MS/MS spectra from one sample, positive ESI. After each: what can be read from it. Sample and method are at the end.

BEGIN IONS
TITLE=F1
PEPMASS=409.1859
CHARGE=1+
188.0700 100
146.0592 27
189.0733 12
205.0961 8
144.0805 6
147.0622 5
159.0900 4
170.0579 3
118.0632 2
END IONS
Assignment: Assigned ions: 205.0961 C11H13N2O2+, 188.0700 C11H10NO2+, 146.0592 C9H8NO+, 144.0805 C10H10N+. Composition C22H25N4O4+; not identified further. Class: Indoles and derivatives. Elutes at 53 s.
Chance of each structure for C11H12N2O2 [2M+H]+: Tryptophan, NC(Cc1c[nH]c2ccccc12)C(=O)O 30%; something else 70%

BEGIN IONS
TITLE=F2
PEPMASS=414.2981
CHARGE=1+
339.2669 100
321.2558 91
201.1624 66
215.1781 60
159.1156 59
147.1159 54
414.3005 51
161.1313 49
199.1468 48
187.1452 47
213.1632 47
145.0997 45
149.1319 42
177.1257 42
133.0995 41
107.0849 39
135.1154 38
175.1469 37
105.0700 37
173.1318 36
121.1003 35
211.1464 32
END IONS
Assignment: Fragments: 339.2669 C24H35O+, 321.2558 C24H33+, 215.1781 C16H23+, 201.1624 C15H21+, 159.1156 C12H15+, 147.1159 C11H15+. Composition C26H40NO3+; not identified further. Class: Steroids and steroid derivatives. Elutes at 256 s.

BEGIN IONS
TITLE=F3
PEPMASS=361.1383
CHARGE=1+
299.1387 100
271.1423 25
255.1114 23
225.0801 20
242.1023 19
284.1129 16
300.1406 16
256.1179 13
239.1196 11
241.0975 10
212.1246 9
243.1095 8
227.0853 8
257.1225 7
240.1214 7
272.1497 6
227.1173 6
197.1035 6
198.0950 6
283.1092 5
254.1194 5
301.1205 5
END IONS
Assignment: Main product ions: 299.1387 C17H19N2O3+, 271.1423 C16H19N2O2+. Likely formula C18H20N2O6 ([M+H]+, ion C18H21N2O6+). Elutes at 215 s.

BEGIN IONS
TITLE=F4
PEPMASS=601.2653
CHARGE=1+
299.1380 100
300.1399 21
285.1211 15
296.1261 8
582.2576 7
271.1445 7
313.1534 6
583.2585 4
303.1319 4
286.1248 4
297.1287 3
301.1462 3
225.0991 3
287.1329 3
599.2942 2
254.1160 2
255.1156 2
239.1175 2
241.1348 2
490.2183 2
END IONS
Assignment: Fragments: 313.1534 C18H21N2O3+, 303.1319 C16H19N2O4+, 299.1380 C17H19N2O3+, 296.1261 C18H18NO3+, 285.1211 C16H17N2O3+. Likely formula C33H36N4O7 ([M+H]+, ion C33H37N4O7+). Class: Tetrapyrroles and derivatives. Elutes at 275 s.

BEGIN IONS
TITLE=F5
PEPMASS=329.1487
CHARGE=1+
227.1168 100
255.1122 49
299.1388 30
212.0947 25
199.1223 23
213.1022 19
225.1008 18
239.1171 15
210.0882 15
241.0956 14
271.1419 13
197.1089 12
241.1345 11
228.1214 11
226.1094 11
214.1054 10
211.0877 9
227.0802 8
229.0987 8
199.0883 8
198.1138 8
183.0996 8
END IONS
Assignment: Assigned ions: 255.1122 C15H15N2O2+, 227.1168 C14H15N2O+. Likely formula C18H20N2O4 ([M+H]+, ion C18H21N2O4+). Elutes at 278 s.
Chance of each structure for C18H20N2O4 [M+H]+: C=CC1=C(C)C(=O)NC1=Cc1[nH]c(C=O)c(CCC(=O)OC)c1C 18%; C=CC1=C(C)C(=Cc2[nH]c(C=O)c(CCC(=O)OC)c2C)NC1=O 6%; CCC1=C2CCc3c([nH]c(C=O)c3CCC(=O)OC)C=C2NC1=O 3%; something else 73%

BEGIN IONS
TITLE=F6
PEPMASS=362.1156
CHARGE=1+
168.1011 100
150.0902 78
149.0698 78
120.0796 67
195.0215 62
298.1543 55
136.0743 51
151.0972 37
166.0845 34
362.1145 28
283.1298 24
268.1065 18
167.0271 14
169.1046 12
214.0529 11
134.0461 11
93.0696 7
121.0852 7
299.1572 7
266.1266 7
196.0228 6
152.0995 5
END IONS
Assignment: Fragments: 168.1011 C9H14NO2+, 150.0902 C9H12NO+, 149.0698 C8H9N2O+. Tentative: Omeprazole sulfone (C17H19N3O4S, [M+H]+), COc1ccc2[nH]c(S(=O)(=O)Cc3ncc(C)c(OC)c3C)nc2c1, or a close isomer. Class: Organoheterocyclic compounds > Benzimidazoles. Elutes at 231 s.

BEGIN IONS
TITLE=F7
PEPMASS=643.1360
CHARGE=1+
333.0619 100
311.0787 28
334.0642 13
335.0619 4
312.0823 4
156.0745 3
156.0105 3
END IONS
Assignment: Tentative composition C24H28N8NaO8S2+. Elutes at 229 s.

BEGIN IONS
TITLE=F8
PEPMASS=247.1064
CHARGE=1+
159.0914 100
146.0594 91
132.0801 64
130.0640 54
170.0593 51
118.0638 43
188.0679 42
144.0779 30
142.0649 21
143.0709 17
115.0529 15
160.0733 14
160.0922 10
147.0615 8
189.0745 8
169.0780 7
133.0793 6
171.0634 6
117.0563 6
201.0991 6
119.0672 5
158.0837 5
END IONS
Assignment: Fragments: 159.0914 C10H11N2+, 146.0594 C9H8NO+. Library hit: N-Acetyltryptophan; C13H14N2O3; [M+H]+; CC(O)=NC(Cc1c[nH]c2ccccc12)C(=O)O. (Organic acids and derivatives > Carboxylic acids and derivatives). Elutes at 187 s.

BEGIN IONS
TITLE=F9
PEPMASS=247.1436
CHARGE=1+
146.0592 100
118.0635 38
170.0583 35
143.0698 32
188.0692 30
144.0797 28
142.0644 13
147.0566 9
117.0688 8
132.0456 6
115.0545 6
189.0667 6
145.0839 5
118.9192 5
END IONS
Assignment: Main product ions: 146.0592 C9H8NO+, 118.0635 C8H8N+. Composition C14H19N2O2+; not identified further. Class: Carboxylic acids and derivatives. Elutes at 72 s.

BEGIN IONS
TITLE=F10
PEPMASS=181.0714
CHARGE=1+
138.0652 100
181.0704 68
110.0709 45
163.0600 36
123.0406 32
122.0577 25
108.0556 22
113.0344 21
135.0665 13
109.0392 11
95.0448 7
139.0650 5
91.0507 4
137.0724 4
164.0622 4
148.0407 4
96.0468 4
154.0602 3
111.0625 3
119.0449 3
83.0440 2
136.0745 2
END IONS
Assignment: Assigned ions: 163.0600 C7H7N4O+, 138.0652 C6H8N3O+, 110.0709 C5H8N3+. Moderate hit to Theobromine, Cn1cnc2c1c(=O)[nH]c(=O)n2C; C7H8N4O2 as [M+H]+. The formula is firmer than the structure. Class: Organoheterocyclic compounds > Imidazopyrimidines. Elutes at 40 s.

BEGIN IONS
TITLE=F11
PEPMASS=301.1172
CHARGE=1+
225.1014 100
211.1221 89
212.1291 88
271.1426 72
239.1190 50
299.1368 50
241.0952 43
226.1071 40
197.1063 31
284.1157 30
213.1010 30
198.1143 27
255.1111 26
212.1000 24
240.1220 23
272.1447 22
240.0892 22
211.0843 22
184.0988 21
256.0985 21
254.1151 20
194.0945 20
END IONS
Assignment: Fragment formulas: 241.0952 C14H13N2O2+, 225.1014 C14H13N2O+, 211.1221 C14H15N2+, 197.1063 C13H13N2+. Tentative composition C16H17N2O4+. Elutes at 204 s.

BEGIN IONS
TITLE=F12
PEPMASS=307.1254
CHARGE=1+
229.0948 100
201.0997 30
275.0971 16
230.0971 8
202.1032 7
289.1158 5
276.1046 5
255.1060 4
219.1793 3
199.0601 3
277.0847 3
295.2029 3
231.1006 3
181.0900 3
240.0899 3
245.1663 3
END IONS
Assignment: Peaks explained: 229.0948 C13H13N2O2+, 201.0997 C12H13N2O+. Composition C15H19N2O5+; not identified further. Elutes at 264 s.

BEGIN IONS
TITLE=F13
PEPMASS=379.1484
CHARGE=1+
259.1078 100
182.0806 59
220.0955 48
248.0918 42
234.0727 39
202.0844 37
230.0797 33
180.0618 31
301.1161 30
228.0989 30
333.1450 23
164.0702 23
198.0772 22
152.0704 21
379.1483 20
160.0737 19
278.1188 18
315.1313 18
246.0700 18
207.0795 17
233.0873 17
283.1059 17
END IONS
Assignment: Fragments: 259.1078 C14H15N2O3+, 248.0918 C13H14NO4+, 230.0797 C13H12NO3+, 220.0955 C12H14NO3+, 202.0844 C12H12NO2+, 182.0806 C9H12NO3+. Likely formula C18H22N2O7 ([M+H]+, ion C18H23N2O7+). Elutes at 189 s.

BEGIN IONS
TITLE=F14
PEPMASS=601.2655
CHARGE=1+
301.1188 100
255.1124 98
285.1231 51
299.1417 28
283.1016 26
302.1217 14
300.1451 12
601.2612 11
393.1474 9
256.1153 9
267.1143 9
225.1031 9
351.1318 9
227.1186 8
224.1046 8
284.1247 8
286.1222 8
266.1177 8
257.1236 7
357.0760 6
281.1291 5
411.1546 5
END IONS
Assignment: Likely formula C33H36N4O7 ([M+H]+, ion C33H37N4O7+). Class: Tetrapyrroles and derivatives. Elutes at 229 s.

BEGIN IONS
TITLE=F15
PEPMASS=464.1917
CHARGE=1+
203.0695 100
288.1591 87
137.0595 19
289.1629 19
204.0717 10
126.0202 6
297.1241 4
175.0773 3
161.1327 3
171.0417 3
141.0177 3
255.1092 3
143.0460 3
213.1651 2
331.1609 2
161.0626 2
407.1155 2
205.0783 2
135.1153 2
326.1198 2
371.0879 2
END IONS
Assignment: Peaks explained: 297.1241 C22H17O+, 288.1591 C17H22NO3+, 203.0695 C12H11O3+, 137.0595 C8H9O2+. Likely formula C23H29NO9 ([M+H]+, ion C23H30NO9+). Class: Organooxygen compounds. Elutes at 241 s.
Chance of each structure for C23H29NO9 [M+H]+: COc1cc(C=CC=CC(=O)N2CCCCC2)ccc1OC1OC(C(=O)O)C(O)C(O)C1O (in silico) 21%; COc1ccc(C=CC=CC(=O)N2CCCCC2)cc1OC1OC(C(=O)O)C(O)C(O)C1O (in silico) 3%; something else 76%

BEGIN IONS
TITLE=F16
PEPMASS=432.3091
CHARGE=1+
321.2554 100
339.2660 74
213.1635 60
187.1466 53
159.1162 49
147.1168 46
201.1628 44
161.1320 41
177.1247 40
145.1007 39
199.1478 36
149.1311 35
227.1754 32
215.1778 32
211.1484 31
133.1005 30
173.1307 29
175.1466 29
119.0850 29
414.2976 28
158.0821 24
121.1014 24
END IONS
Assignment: Composition C26H42NO4+; not identified further. Another ion of the same compound would help confirm this. Elutes at 257 s.

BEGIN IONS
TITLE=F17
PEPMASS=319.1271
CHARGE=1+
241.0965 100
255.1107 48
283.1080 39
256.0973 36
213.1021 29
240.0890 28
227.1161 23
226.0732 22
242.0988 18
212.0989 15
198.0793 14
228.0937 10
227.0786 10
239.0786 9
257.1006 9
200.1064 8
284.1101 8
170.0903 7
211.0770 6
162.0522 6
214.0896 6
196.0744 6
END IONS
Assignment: Fragment formulas: 283.1080 C16H15N2O3+, 256.0973 C15H14NO3+, 255.1107 C15H15N2O2+, 241.0965 C14H13N2O2+. Likely formula C16H18N2O5 ([M+H]+, ion C16H19N2O5+). Elutes at 211 s.

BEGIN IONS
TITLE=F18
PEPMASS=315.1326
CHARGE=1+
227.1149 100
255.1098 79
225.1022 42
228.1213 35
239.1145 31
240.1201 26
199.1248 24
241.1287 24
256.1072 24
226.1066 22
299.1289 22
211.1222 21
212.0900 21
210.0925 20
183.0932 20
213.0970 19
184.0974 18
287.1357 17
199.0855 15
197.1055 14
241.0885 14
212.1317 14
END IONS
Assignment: Fragments: 255.1098 C15H15N2O2+, 227.1149 C14H15N2O+, 225.1022 C14H13N2O+. Tentative composition C17H19N2O4+. Elutes at 243 s.

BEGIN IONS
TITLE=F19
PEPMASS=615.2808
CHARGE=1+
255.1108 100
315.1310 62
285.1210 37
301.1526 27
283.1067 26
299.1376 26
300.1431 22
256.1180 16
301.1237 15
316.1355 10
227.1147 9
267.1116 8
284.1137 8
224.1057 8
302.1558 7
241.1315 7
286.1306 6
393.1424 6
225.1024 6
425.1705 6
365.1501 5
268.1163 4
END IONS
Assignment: Peaks explained: 315.1310 C17H19N2O4+, 255.1108 C15H15N2O2+. Likely formula C34H38N4O7 ([M+H]+, ion C34H39N4O7+). Elutes at 244 s.

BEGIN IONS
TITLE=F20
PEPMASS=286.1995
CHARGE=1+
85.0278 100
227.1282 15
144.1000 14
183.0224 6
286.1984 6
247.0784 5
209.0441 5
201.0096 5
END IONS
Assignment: Peaks explained: 227.1282 C12H19O4+, 144.1000 C7H14NO2+, 85.0278 C4H5O2+. CAR 8:1, C15H27NO4, [M+H]+; acylcarnitine by its class-specific fragments. The chain is known only by its carbons and double bonds. Elutes at 218 s.

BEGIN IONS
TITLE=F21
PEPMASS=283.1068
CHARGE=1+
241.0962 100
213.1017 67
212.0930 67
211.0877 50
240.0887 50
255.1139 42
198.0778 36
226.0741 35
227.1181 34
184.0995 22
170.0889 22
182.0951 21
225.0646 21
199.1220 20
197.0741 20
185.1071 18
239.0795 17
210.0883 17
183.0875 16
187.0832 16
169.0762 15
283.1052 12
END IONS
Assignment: Assigned ions: 241.0962 C14H13N2O2+, 227.1181 C14H15N2O+, 213.1017 C13H13N2O+. Composition C16H15N2O3+; not identified further. Elutes at 266 s.

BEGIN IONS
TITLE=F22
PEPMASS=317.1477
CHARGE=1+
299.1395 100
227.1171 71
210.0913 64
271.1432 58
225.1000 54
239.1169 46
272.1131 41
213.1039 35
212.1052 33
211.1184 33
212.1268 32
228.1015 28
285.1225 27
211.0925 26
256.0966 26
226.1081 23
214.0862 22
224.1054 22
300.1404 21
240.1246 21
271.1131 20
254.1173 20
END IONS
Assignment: Peaks explained: 299.1395 C17H19N2O3+, 271.1432 C16H19N2O2+, 227.1171 C14H15N2O+, 210.0913 C14H12NO+. Likely formula C17H20N2O4 ([M+H]+, ion C17H21N2O4+). Elutes at 225 s.

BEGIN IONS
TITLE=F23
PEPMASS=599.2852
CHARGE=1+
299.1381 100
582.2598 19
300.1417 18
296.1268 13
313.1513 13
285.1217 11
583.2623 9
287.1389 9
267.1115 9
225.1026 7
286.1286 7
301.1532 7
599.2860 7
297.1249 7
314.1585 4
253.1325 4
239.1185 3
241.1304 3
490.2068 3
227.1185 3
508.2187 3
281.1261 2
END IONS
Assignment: Fragment formulas: 582.2598 C34H36N3O6+, 299.1381 C17H19N2O3+, 296.1268 C18H18NO3+, 285.1217 C16H17N2O3+. Likely formula C34H38N4O6 ([M+H]+, ion C34H39N4O6+). Class: Tetrapyrroles and derivatives. Elutes at 280 s.

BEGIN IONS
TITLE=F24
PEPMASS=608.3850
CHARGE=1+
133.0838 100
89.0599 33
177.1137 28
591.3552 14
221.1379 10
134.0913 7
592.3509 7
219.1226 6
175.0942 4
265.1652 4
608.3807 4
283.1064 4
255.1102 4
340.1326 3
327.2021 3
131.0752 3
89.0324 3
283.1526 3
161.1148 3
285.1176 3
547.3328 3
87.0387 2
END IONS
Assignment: Assigned ions: 591.3552 C26H55O14+, 133.0838 C6H13O3+, 89.0599 C4H9O2+. Composition C26H58NO14+; not identified further. Class: Organooxygen compounds. Elutes at 202 s.

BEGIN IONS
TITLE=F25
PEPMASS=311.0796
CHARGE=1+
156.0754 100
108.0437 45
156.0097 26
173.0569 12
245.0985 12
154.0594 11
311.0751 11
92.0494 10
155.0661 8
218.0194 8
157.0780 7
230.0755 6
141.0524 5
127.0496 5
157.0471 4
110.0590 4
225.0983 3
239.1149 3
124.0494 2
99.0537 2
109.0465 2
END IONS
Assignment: Main product ions: 156.0754 C6H10N3O2+, 156.0097 C6H6NO2S+, 154.0594 C6H8N3O2+, 108.0437 C6H6NO+. Composition C12H15N4O4S+; not identified further. Class: Benzene and substituted derivatives. Elutes at 228 s.

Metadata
Organism or sample type: Homo sapiens
Acquired on: maXis
Material: plasma
Title: S aureus infection biomarkers
